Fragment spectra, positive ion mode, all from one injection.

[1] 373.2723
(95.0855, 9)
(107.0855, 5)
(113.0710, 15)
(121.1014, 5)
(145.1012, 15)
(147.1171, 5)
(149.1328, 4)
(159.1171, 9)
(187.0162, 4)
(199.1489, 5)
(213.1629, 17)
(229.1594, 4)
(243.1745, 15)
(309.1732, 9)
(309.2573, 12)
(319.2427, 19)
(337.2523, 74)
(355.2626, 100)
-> Composition C24H37O3+; not identified further. RT = 395 s

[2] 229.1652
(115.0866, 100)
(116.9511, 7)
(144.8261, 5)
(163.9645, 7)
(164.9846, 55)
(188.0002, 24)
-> Composition C10H21N4O2+; not identified further. RT = 396 s

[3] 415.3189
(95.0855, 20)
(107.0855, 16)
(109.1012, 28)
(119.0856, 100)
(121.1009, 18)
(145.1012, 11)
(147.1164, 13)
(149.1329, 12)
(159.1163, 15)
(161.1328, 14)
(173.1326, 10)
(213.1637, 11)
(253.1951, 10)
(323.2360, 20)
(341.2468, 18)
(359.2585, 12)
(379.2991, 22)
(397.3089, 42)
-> Composition C27H43O3+; not identified further. RT = 396 s

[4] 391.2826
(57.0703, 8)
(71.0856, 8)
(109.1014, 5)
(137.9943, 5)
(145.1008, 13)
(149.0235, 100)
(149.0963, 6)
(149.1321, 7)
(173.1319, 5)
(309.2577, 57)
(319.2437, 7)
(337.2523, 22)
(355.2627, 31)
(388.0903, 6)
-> Composition C24H39O4+; not identified further. Class: Steroids and steroid derivatives. RT = 403 s

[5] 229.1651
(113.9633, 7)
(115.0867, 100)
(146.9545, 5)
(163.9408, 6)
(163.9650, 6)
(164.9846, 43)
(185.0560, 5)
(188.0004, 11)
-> Composition C10H21N4O2+; not identified further. RT = 408 s

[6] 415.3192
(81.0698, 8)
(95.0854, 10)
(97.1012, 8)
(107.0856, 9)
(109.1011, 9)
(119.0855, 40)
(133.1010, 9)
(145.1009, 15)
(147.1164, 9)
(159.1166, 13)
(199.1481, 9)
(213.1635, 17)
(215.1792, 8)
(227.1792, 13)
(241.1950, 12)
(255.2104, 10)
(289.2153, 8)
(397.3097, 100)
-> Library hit: trihydroxycholestanoic acid; C27H46O5; [M+H-2H2O]+; CC(CCCC(C)C1CCC2C3C(O)CC4CC(O)CCC4(C)C3CC(O)C12C)C(=O)O. RT = 408 s

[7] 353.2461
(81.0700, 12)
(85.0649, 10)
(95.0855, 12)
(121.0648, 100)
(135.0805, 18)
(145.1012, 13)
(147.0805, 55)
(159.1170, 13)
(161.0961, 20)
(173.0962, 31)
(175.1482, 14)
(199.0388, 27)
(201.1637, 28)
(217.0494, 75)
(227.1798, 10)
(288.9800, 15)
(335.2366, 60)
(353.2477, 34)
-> Composition C24H33O2+; not identified further. RT = 410 s

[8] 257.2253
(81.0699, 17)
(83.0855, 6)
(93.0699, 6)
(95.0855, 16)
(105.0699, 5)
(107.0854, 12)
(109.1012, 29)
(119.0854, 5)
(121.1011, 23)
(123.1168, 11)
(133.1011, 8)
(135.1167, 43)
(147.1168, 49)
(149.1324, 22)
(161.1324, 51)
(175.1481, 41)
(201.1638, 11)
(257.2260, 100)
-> Composition C19H29+; not identified further. RT = 411 s

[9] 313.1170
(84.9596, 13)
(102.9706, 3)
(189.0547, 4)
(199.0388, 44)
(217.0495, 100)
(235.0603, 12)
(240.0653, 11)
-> Formula C17H16N2O4 ([M+H]+), rings plus double bonds: 11. No structure assigned. RT = 412 s

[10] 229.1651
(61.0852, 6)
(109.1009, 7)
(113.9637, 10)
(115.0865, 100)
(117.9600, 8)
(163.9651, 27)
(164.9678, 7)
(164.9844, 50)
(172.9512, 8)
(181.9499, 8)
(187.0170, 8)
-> Composition C10H21N4O2+; not identified further. RT = 413 s

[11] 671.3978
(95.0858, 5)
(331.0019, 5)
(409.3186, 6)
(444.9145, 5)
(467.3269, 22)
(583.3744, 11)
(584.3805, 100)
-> No annotation. RT = 414 s

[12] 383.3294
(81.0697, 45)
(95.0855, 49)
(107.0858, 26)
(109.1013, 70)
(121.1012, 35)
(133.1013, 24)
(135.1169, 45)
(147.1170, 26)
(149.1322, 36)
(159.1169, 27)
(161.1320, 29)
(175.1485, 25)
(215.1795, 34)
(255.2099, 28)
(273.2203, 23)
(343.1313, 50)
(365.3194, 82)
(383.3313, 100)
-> Composition C27H43O+; not identified further. Class: Steroids and steroid derivatives. RT = 417 s

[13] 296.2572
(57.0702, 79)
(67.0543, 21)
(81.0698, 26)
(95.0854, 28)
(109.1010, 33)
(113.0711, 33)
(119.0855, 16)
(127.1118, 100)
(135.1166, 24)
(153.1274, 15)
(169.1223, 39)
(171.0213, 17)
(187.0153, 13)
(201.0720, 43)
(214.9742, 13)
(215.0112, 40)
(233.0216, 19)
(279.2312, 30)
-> Composition C18H34NO2+; not identified further. RT = 417 s

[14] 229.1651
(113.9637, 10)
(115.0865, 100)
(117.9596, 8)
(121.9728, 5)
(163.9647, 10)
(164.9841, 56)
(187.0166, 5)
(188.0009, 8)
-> Composition C10H21N4O2+; not identified further. RT = 419 s

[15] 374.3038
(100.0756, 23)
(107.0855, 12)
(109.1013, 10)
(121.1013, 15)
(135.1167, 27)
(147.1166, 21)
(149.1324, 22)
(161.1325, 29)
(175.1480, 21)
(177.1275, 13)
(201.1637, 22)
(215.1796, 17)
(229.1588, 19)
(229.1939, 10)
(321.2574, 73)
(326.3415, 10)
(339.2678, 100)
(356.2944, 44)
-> Level 3: related to the [M+H-H2O]+ ion of glycodeoxycholic acid, CC(CCC(=O)NCC(=O)O)C1CCC2C3CCC4CC(O)CCC4(C)C3CC(O)C12C, with -C2H2O2 (-58.0055 Da). That gives C24H40NO2+. The formula is firmer than the structure. RT = 421 s

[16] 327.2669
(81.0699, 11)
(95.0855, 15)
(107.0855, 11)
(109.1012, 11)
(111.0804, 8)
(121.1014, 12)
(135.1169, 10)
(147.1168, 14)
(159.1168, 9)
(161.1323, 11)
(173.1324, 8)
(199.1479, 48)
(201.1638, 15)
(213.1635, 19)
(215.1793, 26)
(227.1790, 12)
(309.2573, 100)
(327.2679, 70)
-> Composition C23H35O+; not identified further. RT = 424 s

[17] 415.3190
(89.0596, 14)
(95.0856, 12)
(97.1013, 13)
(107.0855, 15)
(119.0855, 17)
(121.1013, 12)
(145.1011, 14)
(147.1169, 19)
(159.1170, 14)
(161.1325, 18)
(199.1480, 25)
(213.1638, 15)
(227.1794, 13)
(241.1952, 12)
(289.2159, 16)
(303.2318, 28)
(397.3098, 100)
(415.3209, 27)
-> Composition C27H43O3+; not identified further. RT = 429 s

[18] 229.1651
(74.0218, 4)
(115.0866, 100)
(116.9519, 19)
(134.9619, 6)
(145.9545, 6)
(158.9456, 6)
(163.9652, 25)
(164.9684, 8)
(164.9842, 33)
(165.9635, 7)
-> Composition C10H21N4O2+; not identified further. RT = 431 s

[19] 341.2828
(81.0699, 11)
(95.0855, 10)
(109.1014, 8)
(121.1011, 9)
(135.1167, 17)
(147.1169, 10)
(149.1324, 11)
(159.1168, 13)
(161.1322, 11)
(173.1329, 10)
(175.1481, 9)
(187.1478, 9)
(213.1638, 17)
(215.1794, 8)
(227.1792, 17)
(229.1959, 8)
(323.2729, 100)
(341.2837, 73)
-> Composition C24H37O+; not identified further. Class: Steroids and steroid derivatives. RT = 432 s

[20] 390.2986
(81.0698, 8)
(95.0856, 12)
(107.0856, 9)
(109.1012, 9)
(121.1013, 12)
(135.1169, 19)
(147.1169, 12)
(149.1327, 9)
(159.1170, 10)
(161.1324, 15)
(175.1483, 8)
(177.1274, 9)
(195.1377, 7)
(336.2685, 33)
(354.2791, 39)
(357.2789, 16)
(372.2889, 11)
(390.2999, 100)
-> Composition C24H40NO3+; not identified further. RT = 434 s

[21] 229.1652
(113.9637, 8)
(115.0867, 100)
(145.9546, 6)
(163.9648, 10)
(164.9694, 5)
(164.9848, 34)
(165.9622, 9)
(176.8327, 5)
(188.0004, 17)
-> Composition C10H21N4O2+; not identified further. RT = 436 s

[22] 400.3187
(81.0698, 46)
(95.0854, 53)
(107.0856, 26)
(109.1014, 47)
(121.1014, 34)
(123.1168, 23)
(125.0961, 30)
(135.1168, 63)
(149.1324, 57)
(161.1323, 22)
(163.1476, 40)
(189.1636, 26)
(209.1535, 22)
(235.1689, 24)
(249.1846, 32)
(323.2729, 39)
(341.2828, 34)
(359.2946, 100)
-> Composition C26H42NO2+; not identified further. RT = 440 s

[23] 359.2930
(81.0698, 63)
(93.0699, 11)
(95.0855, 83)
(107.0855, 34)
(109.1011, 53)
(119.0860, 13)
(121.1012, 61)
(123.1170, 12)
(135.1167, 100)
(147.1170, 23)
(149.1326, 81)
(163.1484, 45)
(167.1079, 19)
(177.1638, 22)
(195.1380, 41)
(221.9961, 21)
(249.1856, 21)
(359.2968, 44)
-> Composition C24H39O2+; not identified further. RT = 441 s

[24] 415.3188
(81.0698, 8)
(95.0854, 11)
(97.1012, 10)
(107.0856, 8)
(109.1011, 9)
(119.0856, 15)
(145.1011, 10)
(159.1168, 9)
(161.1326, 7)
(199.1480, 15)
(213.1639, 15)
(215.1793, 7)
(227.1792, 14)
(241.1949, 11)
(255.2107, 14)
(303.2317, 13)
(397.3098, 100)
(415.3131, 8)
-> Composition C27H43O3+; not identified further. RT = 441 s

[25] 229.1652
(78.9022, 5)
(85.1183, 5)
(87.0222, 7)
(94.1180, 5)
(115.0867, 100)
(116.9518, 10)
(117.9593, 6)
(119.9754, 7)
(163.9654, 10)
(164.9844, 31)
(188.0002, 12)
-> Composition C10H21N4O2+; not identified further. RT = 441 s

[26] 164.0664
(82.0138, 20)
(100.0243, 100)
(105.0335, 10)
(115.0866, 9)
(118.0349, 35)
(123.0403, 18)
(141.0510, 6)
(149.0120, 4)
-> No annotation. RT = 444 s

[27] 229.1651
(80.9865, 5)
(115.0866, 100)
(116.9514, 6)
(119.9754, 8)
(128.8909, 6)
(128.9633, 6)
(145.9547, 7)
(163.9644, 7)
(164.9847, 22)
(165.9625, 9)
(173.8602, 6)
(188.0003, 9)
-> Composition C10H21N4O2+; not identified further. RT = 447 s

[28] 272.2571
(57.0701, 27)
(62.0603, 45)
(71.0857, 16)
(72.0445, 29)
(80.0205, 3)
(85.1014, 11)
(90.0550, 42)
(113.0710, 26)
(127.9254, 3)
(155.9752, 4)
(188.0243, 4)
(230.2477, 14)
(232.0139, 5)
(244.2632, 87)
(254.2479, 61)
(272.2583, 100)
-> N-acylethanolamine; NAE 14:0; C16H33NO2; [M+H]+. The spectrum gives chain length, not branching or attachment site. RT = 449 s

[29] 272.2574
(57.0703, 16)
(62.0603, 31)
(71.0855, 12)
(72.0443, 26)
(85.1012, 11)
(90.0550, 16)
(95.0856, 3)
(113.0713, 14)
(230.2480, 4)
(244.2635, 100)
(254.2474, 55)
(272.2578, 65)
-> Ion C16H34NO2+, likely [M+H]+ of C16H33NO2; structure open. RT = 454 s

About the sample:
Organism or sample type: Hyaena hyaena
Acquired on: Q Exactive
Material: feces
Method: LC-MS/MS, Q Exactive, DDA
Extract: 50% methanol
Study: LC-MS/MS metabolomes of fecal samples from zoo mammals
